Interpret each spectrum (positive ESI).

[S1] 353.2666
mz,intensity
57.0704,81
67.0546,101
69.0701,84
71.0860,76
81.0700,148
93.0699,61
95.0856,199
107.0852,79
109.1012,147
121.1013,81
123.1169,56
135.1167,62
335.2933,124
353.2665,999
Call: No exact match. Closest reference: FA 18:2;O ([M+H]+ 297.2424), shifted by +56.0262 (+C3H4O). So [M+H]+ of C21H36O4. The formula is firmer than the structure. Elutes at 4.7 min.
Fragment ions: 353.2665 = C21H37O4+ precursor | 135.1167 = C10H15+ | 123.1169 = C9H15+ | 121.1013 = C9H13+ | 109.1012 = C8H13+ | 107.0852 = C8H11+ | 95.0856 = C7H11+ | 93.0699 = C7H9+ | 81.0700 = C6H9+ | 71.0860 = C5H11+ | 69.0701 = C5H9+ | 67.0546 = C5H7+ | 57.0704 = C4H9+

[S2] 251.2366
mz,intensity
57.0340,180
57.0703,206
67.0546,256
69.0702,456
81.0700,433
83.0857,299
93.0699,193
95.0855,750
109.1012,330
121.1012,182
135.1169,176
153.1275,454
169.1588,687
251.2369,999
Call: Likely formula C17H30O ([M+H]+, ion C17H31O+). Likely class: Organooxygen compounds. Confidence 0.85. Elutes at 4.8 min.
Possible structures for C17H30O [M+H]+ (probability): 0.11 CCCCCCCCC(=O)C=CC1CCCCC1 (in silico) | 0.89 something else
Fragment ions: 251.2369 = C17H31O+ precursor | 169.1588 = C11H21O+ (C6H10 lost) | 153.1275 = C10H17O+ (C7H14 lost) | 135.1169 = C10H15+ | 121.1012 = C9H13+ | 109.1012 = C8H13+ | 95.0855 = C7H11+ | 93.0699 = C7H9+ | 83.0857 = C6H11+ | 81.0700 = C6H9+ | 69.0702 = C5H9+ | 67.0546 = C5H7+ | 57.0703 = C4H9+ | 57.0340 = C3H5O+

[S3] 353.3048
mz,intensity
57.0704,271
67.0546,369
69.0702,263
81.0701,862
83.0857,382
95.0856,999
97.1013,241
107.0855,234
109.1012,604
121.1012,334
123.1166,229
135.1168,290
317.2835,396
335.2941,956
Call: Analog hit: FA 18:2;O | [M+H]+ | delta +56.0626 | +C4H8. So [M+H]+ of C22H40O3. Probably C4H8 more (longer chain); the site is not known. The formula is firmer than the structure. Elutes at 4.8 min.
Fragment ions: 335.2941 = C22H39O2+ (H2O lost) | 317.2835 = C22H37O+ (2 H2O lost) | 135.1168 = C10H15+ | 123.1166 = C9H15+ | 121.1012 = C9H13+ | 109.1012 = C8H13+ | 107.0855 = C8H11+ | 97.1013 = C7H13+ | 95.0856 = C7H11+ | 83.0857 = C6H11+ | 81.0701 = C6H9+ | 69.0702 = C5H9+ | 67.0546 = C5H7+ | 57.0704 = C4H9+

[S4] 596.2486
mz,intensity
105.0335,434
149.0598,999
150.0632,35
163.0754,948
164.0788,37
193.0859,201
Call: Likely formula C32H34O10 ([M+NH4]+, ion C32H38NO10+). Confidence 0.90. Elutes at 4.8 min.
Fragment ions: 193.0859 = C11H13O3+ | 163.0754 = C10H11O2+ | 149.0598 = C9H9O2+ | 105.0335 = C7H5O+

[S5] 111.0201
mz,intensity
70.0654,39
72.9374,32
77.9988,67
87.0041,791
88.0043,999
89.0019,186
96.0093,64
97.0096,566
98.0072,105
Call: Unknown. Elutes at 4.8 min.

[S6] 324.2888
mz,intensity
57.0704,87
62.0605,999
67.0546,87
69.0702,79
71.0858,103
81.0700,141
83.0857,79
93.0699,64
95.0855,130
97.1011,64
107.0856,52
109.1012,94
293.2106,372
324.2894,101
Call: Level 3: NAE 18:2 | C20H37NO2 | [M+H]+. The chain is known only by its carbons and double bonds. Elutes at 4.8 min.
Fragment ions: 324.2894 = C20H38NO2+ precursor | 109.1012 = C8H13+ | 107.0856 = C8H11+ | 97.1011 = C7H13+ | 95.0855 = C7H11+ | 93.0699 = C7H9+ | 83.0857 = C6H11+ | 81.0700 = C6H9+ | 71.0858 = C5H11+ | 69.0702 = C5H9+ | 67.0546 = C5H7+ | 62.0605 = C2H8NO+ | 57.0704 = C4H9+

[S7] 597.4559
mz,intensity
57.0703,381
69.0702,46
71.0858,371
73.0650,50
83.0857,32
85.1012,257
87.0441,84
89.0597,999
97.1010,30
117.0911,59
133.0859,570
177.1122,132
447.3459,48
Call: Likely formula C31H64O10 ([M+H]+, ion C31H65O10+). Likely class: Organooxygen compounds. Confidence 0.99. Elutes at 4.9 min.
Possible structures for C31H64O10 [M+H]+ (probability): 0.29 CCCCCCCCCCCCCOCCOCCOCCOCCOCCOCCOCCOCCOCCO | 0.06 CC(C)CCCCCCCCCCOCCOCCOCCOCCOCCOCCOCCOCCOCCO | 0.03 CCCCCCCCCCC(C)COCCOCCOCCOCCOCCOCCOCCOCCOCCO | 0.62 something else
Fragment ions: 177.1122 = C8H17O4+ | 133.0859 = C6H13O3+ | 117.0911 = C6H13O2+ | 89.0597 = C4H9O2+ | 87.0441 = C4H7O2+ | 85.1012 = C6H13+ | 73.0650 = C4H9O+ | 71.0858 = C5H11+ | 69.0702 = C5H9+ | 57.0703 = C4H9+

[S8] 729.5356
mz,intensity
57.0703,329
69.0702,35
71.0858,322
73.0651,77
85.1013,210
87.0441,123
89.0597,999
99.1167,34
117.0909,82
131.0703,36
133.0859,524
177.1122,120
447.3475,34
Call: Likely formula C37H76O13 ([M+H]+, ion C37H77O13+). Likely class: Organooxygen compounds. Confidence 0.98. Elutes at 4.9 min.
Possible structures for C37H76O13 [M+H]+ (probability): 0.30 CCCCCCCCCCCCCOCCOCCOCCOCCOCCOCCOCCOCCOCCOCCOCCOCCO | 0.04 CC(C)CCCCCCCCCCOCCOCCOCCOCCOCCOCCOCCOCCOCCOCCOCCOCCO | 0.66 something else
Fragment ions: 177.1122 = C8H17O4+ | 133.0859 = C6H13O3+ | 117.0909 = C6H13O2+ | 89.0597 = C4H9O2+ | 87.0441 = C4H7O2+ | 85.1013 = C6H13+ | 73.0651 = C4H9O+ | 71.0858 = C5H11+ | 57.0703 = C4H9+

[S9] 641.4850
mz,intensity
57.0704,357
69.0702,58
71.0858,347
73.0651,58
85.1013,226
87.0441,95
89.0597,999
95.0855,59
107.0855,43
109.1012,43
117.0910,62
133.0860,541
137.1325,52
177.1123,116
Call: Likely formula C33H68O11 ([M+H]+, ion C33H69O11+). Likely class: Organooxygen compounds. Confidence 0.98. Elutes at 4.9 min.
Possible structures for C33H68O11 [M+H]+ (probability): 0.30 C13-Alcohol-10-ethoxylate, CCCCCCCCCCCCCOCCOCCOCCOCCOCCOCCOCCOCCOCCOCCO | 0.07 CC(C)CCCCCCCCCCOCCOCCOCCOCCOCCOCCOCCOCCOCCOCCO | 0.63 something else
Fragment ions: 177.1123 = C8H17O4+ | 137.1325 = C10H17+ | 133.0860 = C6H13O3+ | 117.0910 = C6H13O2+ | 109.1012 = C8H13+ | 107.0855 = C8H11+ | 95.0855 = C7H11+ | 89.0597 = C4H9O2+ | 87.0441 = C4H7O2+ | 85.1013 = C6H13+ | 73.0651 = C4H9O+ | 71.0858 = C5H11+ | 69.0702 = C5H9+ | 57.0704 = C4H9+

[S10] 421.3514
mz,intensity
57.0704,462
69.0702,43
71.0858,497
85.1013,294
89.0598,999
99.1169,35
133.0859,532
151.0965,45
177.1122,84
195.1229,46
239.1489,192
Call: Likely formula C23H48O6 ([M+H]+, ion C23H49O6+). Likely class: Organooxygen compounds. Confidence 0.99. Elutes at 5.0 min.
Possible structures for C23H48O6 [M+H]+ (probability): 0.48 2-[2-[2-[2-(2-tridecoxyethoxy)ethoxy]ethoxy]ethoxy]ethanol, CCCCCCCCCCCCCOCCOCCOCCOCCOCCO | 0.52 something else
Fragment ions: 239.1489 = C10H23O6+ | 195.1229 = C8H19O5+ | 151.0965 = C6H15O4+ | 85.1013 = C6H13+ | 71.0858 = C5H11+ | 69.0702 = C5H9+ | 57.0704 = C4H9+

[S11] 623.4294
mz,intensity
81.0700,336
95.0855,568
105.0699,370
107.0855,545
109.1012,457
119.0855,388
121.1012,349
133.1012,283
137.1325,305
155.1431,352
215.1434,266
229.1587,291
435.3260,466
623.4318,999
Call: The ion is C39H59O6+. Confidence 0.97. Elutes at 5.0 min.
Fragment ions: 623.4318 = C39H59O6+ precursor | 435.3260 = C30H43O2+ | 229.1587 = C16H21O+ | 215.1434 = C15H19O+ | 155.1431 = C10H19O+ | 137.1325 = C10H17+ | 133.1012 = C10H13+ | 121.1012 = C9H13+ | 119.0855 = C9H11+ | 109.1012 = C8H13+ | 107.0855 = C8H11+ | 105.0699 = C8H9+ | 95.0855 = C7H11+ | 81.0700 = C6H9+

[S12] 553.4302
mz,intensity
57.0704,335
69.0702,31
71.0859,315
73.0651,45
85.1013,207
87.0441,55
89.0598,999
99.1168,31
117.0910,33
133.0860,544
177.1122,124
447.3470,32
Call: Likely formula C29H60O9 ([M+H]+, ion C29H61O9+). Likely class: Organooxygen compounds. Confidence 0.99. Elutes at 5.0 min.
Possible structures for C29H60O9 [M+H]+ (probability): 0.27 CCCCCCCCCCCCCOCCOCCOCCOCCOCCOCCOCCOCCO | 0.03 CCCCCCC(C)CCCCCOCCOCCOCCOCCOCCOCCOCCOCCO (in silico) | 0.70 something else
Fragment ions: 177.1122 = C8H17O4+ | 133.0860 = C6H13O3+ | 89.0598 = C4H9O2+ | 87.0441 = C4H7O2+ | 85.1013 = C6H13+ | 73.0651 = C4H9O+ | 71.0859 = C5H11+ | 57.0704 = C4H9+

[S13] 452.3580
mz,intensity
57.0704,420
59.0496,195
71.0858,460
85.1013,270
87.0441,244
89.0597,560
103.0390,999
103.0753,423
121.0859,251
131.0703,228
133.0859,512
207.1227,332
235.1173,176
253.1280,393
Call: Likely formula C23H46O7 ([M+NH4]+, ion C23H50NO7+). Likely class: Carboxylic acids and derivatives. Confidence 0.97. Elutes at 5.0 min.
Possible structures for C23H46O7 [M+NH4]+ (probability): 0.30 CCCCCCCCCCCCCOCCOCCOCCOCCOCC(=O)O | 0.18 CCCCCCCCCCCCCOC(=O)COCCOCCOCCOCCO | 0.52 something else
Fragment ions: 253.1280 = C10H21O7+ | 235.1173 = C10H19O6+ | 207.1227 = C9H19O5+ | 133.0859 = C6H13O3+ | 131.0703 = C6H11O3+ | 121.0859 = C5H13O3+ | 103.0753 = C5H11O2+ | 103.0390 = C4H7O3+ | 89.0597 = C4H9O2+ | 87.0441 = C4H7O2+ | 85.1013 = C6H13+ | 71.0858 = C5H11+ | 59.0496 = C3H7O+ | 57.0704 = C4H9+

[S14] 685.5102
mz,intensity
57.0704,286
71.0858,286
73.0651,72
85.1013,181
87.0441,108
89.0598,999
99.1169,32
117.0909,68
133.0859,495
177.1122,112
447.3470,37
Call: Likely formula C35H72O12 ([M+H]+, ion C35H73O12+). Likely class: Organooxygen compounds. Confidence 0.99. Elutes at 5.0 min.
Possible structures for C35H72O12 [M+H]+ (probability): 0.30 CCCCCCCCCCCCCOCCOCCOCCOCCOCCOCCOCCOCCOCCOCCOCCO | 0.09 CC(C)CCCCCCCCCCOCCOCCOCCOCCOCCOCCOCCOCCOCCOCCOCCO | 0.03 CCCCCCC(C)CCCCCOCCOCCOCCOCCOCCOCCOCCOCCOCCOCCOCCO (in silico) | 0.58 something else
Fragment ions: 177.1122 = C8H17O4+ | 133.0859 = C6H13O3+ | 117.0909 = C6H13O2+ | 89.0598 = C4H9O2+ | 87.0441 = C4H7O2+ | 85.1013 = C6H13+ | 73.0651 = C4H9O+ | 71.0858 = C5H11+ | 57.0704 = C4H9+

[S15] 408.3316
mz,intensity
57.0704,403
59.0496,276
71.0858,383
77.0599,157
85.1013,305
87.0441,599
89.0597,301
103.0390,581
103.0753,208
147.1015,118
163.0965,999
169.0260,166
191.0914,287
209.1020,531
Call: Likely formula C21H42O6 ([M+NH4]+, ion C21H46NO6+). Likely class: Carboxylic acids and derivatives. Confidence 0.98. Elutes at 5.0 min.
Possible structures for C21H42O6 [M+NH4]+ (probability): 0.30 2-[2-[2-(2-tridecoxyethoxy)ethoxy]ethoxy]acetic acid, CCCCCCCCCCCCCOCCOCCOCCOCC(=O)O | 0.70 something else
Fragment ions: 209.1020 = C8H17O6+ | 191.0914 = C8H15O5+ | 163.0965 = C7H15O4+ | 147.1015 = C7H15O3+ | 103.0753 = C5H11O2+ | 103.0390 = C4H7O3+ | 87.0441 = C4H7O2+ | 85.1013 = C6H13+ | 77.0599 = C3H9O2+ | 71.0858 = C5H11+ | 59.0496 = C3H7O+ | 57.0704 = C4H9+

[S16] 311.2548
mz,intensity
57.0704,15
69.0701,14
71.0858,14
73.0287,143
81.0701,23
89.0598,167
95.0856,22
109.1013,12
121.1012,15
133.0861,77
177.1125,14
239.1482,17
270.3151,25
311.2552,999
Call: Likely formula C17H36O3 ([M+Na]+, ion C17H36NaO3+). Another ion of the same compound would help confirm this. Confidence 0.91. Elutes at 5.1 min.
Fragment ions: 311.2552 = C17H36NaO3+ precursor | 121.1012 = C9H13+ | 109.1013 = C8H13+ | 95.0856 = C7H11+ | 81.0701 = C6H9+ | 73.0287 = C3H5O2+ | 71.0858 = C5H11+ | 69.0701 = C5H9+ | 57.0704 = C4H9+

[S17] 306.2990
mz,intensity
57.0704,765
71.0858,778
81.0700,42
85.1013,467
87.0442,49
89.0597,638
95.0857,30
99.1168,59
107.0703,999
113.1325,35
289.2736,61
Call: Likely formula C17H36O3 ([M+NH4]+, ion C17H40NO3+). Likely class: Organooxygen compounds. Confidence 0.98. Elutes at 5.1 min.
Possible structures for C17H36O3 [M+NH4]+ (probability): 0.17 2-(2-tridecoxyethoxy)ethanol, CCCCCCCCCCCCCOCCOCCO | 0.83 something else
Fragment ions: 289.2736 = C17H37O3+ (NH3 lost) | 107.0703 = C4H11O3+ | 99.1168 = C7H15+ | 87.0442 = C4H7O2+ | 85.1013 = C6H13+ | 81.0700 = C6H9+ | 71.0858 = C5H11+ | 57.0704 = C4H9+

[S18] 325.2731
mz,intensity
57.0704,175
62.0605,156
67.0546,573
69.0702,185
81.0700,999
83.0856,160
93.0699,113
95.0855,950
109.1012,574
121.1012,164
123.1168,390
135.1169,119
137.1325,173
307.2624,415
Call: The ion is C20H37O3+. Confidence 1.00. Elutes at 5.1 min.
Fragment ions: 307.2624 = C20H35O2+ (H2O lost) | 137.1325 = C10H17+ | 135.1169 = C10H15+ | 123.1168 = C9H15+ | 121.1012 = C9H13+ | 109.1012 = C8H13+ | 95.0855 = C7H11+ | 93.0699 = C7H9+ | 83.0856 = C6H11+ | 81.0700 = C6H9+ | 69.0702 = C5H9+ | 67.0546 = C5H7+ | 57.0704 = C4H9+

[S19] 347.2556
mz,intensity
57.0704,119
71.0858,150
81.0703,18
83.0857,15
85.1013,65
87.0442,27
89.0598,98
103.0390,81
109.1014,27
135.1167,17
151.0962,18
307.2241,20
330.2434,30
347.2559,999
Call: The ion is C20H36NaO3+. Another ion of the same compound would help confirm this. Confidence 0.96. Elutes at 5.1 min.
Fragment ions: 347.2559 = C20H36NaO3+ precursor | 307.2241 = C17H32NaO3+ (C3H4 lost) | 135.1167 = C10H15+ | 109.1014 = C8H13+ | 103.0390 = C4H7O3+ | 87.0442 = C4H7O2+ | 85.1013 = C6H13+ | 83.0857 = C6H11+ | 81.0703 = C6H9+ | 71.0858 = C5H11+ | 57.0704 = C4H9+

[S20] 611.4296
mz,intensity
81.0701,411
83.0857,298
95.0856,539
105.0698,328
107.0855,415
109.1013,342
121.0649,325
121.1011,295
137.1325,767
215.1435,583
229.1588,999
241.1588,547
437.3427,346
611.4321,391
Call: The ion is C38H59O6+. Confidence 0.93. Elutes at 5.2 min.
Fragment ions: 611.4321 = C38H59O6+ precursor | 437.3427 = C30H45O2+ | 241.1588 = C17H21O+ | 229.1588 = C16H21O+ | 215.1435 = C15H19O+ | 137.1325 = C10H17+ | 121.1011 = C9H13+ | 121.0649 = C8H9O+ | 109.1013 = C8H13+ | 107.0855 = C8H11+ | 105.0698 = C8H9+ | 95.0856 = C7H11+ | 83.0857 = C6H11+ | 81.0701 = C6H9+

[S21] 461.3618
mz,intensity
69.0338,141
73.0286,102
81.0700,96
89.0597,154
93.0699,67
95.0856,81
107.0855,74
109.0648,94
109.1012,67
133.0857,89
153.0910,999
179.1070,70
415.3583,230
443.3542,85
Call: The ion is C29H49O4+. Confidence 0.99. Elutes at 5.3 min.
Fragment ions: 415.3583 = C28H47O2+ (CH2O2 lost) | 179.1070 = C11H15O2+ | 153.0910 = C9H13O2+ | 109.1012 = C8H13+ | 109.0648 = C7H9O+ | 107.0855 = C8H11+ | 95.0856 = C7H11+ | 93.0699 = C7H9+ | 81.0700 = C6H9+ | 73.0286 = C3H5O2+ | 69.0338 = C4H5O+

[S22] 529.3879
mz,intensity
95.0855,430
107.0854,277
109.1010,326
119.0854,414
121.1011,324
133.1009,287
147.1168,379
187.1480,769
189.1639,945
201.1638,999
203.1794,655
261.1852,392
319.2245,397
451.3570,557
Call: Likely formula C33H52O5 ([M+H]+, ion C33H53O5+). Likely class: Prenol lipids. Confidence 0.86. Elutes at 5.4 min.
Fragment ions: 451.3570 = C31H47O2+ (C2H6O3 lost) | 261.1852 = C17H25O2+ | 203.1794 = C15H23+ | 201.1638 = C15H21+ | 189.1639 = C14H21+ | 187.1480 = C14H19+ | 147.1168 = C11H15+ | 133.1009 = C10H13+ | 121.1011 = C9H13+ | 119.0854 = C9H11+ | 109.1010 = C8H13+ | 107.0854 = C8H11+ | 95.0855 = C7H11+

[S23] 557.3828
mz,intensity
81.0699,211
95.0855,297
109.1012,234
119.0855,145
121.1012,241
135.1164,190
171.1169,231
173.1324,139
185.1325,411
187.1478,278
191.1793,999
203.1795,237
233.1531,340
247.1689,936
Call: Likely formula C34H52O6 ([M+H]+, ion C34H53O6+). Likely class: Prenol lipids. Confidence 0.93. Elutes at 5.4 min.
Fragment ions: 247.1689 = C16H23O2+ | 233.1531 = C15H21O2+ | 203.1795 = C15H23+ | 191.1793 = C14H23+ | 187.1478 = C14H19+ | 185.1325 = C14H17+ | 173.1324 = C13H17+ | 171.1169 = C13H15+ | 135.1164 = C10H15+ | 121.1012 = C9H13+ | 119.0855 = C9H11+ | 109.1012 = C8H13+ | 95.0855 = C7H11+ | 81.0699 = C6H9+

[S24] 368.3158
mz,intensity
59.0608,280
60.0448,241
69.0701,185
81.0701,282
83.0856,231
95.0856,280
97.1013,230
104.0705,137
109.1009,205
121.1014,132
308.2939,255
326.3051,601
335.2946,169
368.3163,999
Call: Best ion formula, uncertain: C22H42NO3+. Confidence 0.81. Elutes at 5.4 min.
Fragment ions: 368.3163 = C22H42NO3+ precursor | 326.3051 = C20H40NO2+ (C2H2O lost) | 308.2939 = C20H38NO+ (C2H4O2 lost) | 121.1014 = C9H13+ | 109.1009 = C8H13+ | 104.0705 = C4H10NO2+ | 97.1013 = C7H13+ | 95.0856 = C7H11+ | 83.0856 = C6H11+ | 81.0701 = C6H9+ | 69.0701 = C5H9+ | 60.0448 = C2H6NO+

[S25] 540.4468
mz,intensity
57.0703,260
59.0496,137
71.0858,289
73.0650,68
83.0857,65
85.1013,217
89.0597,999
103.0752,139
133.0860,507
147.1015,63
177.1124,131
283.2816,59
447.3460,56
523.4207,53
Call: Likely formula C28H58O8 ([M+NH4]+, ion C28H62NO8+). Likely class: Organooxygen compounds. Confidence 0.96. Elutes at 5.4 min.
Possible structures for C28H58O8 [M+NH4]+ (probability): 0.48 CCCCCCCCCCCCCCOCCOCCOCCOCCOCCOCCOCCO | 0.52 something else
Fragment ions: 523.4207 = C28H59O8+ (NH3 lost) | 147.1015 = C7H15O3+ | 103.0752 = C5H11O2+ | 85.1013 = C6H13+ | 83.0857 = C6H11+ | 73.0650 = C4H9O+ | 71.0858 = C5H11+ | 59.0496 = C3H7O+ | 57.0703 = C4H9+

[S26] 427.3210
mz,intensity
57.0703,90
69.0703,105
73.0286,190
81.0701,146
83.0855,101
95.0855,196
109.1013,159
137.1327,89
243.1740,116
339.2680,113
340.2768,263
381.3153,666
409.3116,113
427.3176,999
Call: No annotation. Elutes at 5.4 min.

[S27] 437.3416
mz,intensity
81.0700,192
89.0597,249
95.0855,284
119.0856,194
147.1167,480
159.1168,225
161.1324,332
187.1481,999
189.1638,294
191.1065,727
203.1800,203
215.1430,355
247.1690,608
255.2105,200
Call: The ion is C30H45O2+. Confidence 0.99. Elutes at 5.5 min.
Fragment ions: 255.2105 = C19H27+ | 247.1690 = C16H23O2+ | 215.1430 = C15H19O+ | 203.1800 = C15H23+ | 191.1065 = C12H15O2+ | 189.1638 = C14H21+ | 187.1481 = C14H19+ | 161.1324 = C12H17+ | 159.1168 = C12H15+ | 147.1167 = C11H15+ | 119.0856 = C9H11+ | 95.0855 = C7H11+ | 81.0700 = C6H9+

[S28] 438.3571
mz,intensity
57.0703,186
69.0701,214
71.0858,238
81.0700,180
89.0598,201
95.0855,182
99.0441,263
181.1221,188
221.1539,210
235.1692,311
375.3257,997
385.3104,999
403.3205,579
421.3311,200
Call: Likely formula C26H44O4 ([M+NH4]+, ion C26H48NO4+). Confidence 0.98. Elutes at 5.5 min.
Fragment ions: 421.3311 = C26H45O4+ (NH3 lost) | 403.3205 = C26H43O3+ (H2O + NH3 lost) | 385.3104 = C26H41O2+ (2 H2O + NH3 lost) | 375.3257 = C25H43O2+ (CH5NO2 lost) | 235.1692 = C15H23O2+ | 221.1539 = C14H21O2+ | 181.1221 = C11H17O2+ | 99.0441 = C5H7O2+ | 95.0855 = C7H11+ | 81.0700 = C6H9+ | 71.0858 = C5H11+ | 69.0701 = C5H9+ | 57.0703 = C4H9+

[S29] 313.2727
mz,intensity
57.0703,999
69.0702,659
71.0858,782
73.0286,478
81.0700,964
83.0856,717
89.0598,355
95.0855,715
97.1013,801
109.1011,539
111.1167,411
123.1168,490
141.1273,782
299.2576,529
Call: The ion is C19H37O3+. Likely class: Fatty Acyls. Confidence 1.00. Elutes at 5.6 min.
Fragment ions: 299.2576 = C18H35O3+ (CH2 lost) | 141.1273 = C9H17O+ | 123.1168 = C9H15+ | 111.1167 = C8H15+ | 109.1011 = C8H13+ | 97.1013 = C7H13+ | 95.0855 = C7H11+ | 83.0856 = C6H11+ | 81.0700 = C6H9+ | 73.0286 = C3H5O2+ | 71.0858 = C5H11+ | 69.0702 = C5H9+ | 57.0703 = C4H9+

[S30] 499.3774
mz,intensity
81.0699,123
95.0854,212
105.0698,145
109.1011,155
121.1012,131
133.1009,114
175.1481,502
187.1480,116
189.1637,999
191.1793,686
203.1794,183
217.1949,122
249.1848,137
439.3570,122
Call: The ion is C32H51O4+. Likely class: Prenol lipids. Confidence 1.00. Elutes at 5.6 min.
Fragment ions: 439.3570 = C30H47O2+ (C2H4O2 lost) | 249.1848 = C16H25O2+ | 217.1949 = C16H25+ | 203.1794 = C15H23+ | 191.1793 = C14H23+ | 189.1637 = C14H21+ | 187.1480 = C14H19+ | 175.1481 = C13H19+ | 133.1009 = C10H13+ | 121.1012 = C9H13+ | 109.1011 = C8H13+ | 105.0698 = C8H9+ | 95.0854 = C7H11+ | 81.0699 = C6H9+

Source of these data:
Source given for the study: environmental samples
Mass spectrometer: Q Exactive
Preparation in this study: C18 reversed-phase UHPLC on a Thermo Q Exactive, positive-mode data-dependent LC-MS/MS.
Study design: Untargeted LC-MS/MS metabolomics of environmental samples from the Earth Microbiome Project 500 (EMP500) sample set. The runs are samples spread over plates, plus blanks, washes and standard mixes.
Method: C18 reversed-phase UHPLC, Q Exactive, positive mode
Project: EMP 500 Metabolomics
